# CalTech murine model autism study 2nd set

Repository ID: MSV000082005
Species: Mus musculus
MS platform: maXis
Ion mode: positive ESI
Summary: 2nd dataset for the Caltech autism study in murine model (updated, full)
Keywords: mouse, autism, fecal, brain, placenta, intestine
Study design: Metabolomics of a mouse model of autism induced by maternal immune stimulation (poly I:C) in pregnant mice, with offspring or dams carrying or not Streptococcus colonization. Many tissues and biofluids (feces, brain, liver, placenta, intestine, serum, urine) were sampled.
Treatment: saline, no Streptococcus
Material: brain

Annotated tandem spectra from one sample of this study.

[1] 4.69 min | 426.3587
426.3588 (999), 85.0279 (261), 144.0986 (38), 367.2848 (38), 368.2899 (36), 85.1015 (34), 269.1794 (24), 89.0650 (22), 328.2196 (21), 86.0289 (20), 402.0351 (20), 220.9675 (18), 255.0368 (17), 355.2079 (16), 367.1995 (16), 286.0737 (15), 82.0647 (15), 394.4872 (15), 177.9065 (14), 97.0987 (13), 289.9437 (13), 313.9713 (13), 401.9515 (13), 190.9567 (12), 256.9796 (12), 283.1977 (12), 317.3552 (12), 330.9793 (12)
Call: Composition C25H48NO4+; not identified further. Class: Fatty Acyls.
Annotated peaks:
- 82.0647: C5H8N+
- 85.0279: C4H5O2+
- 85.1015: C6H13+
- 367.2848: C22H39O4+ (loss of C3H9N)
- 426.3588: C25H48NO4+ precursor

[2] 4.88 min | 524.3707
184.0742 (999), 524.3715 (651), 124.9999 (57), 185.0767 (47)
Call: Composition C26H55NO7P+; not identified further. Class: Glycerophospholipids.
Annotated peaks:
- 124.9999: C2H6O4P+
- 184.0742: C5H15NO4P+
- 524.3715: C26H55NO7P+ precursor

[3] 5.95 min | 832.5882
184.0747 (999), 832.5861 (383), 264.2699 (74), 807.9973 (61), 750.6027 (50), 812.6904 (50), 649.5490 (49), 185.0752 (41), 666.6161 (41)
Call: Fragments are those of a phosphatidylcholine. Mass fits PC 40:7, C48H82NO8P, as [M+H]+.
Annotated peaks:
- 264.2699: C18H34N+
- 750.6027: C48H80NO5+ (loss of H3O3P)
- 832.5861: C48H83NO8P+ precursor
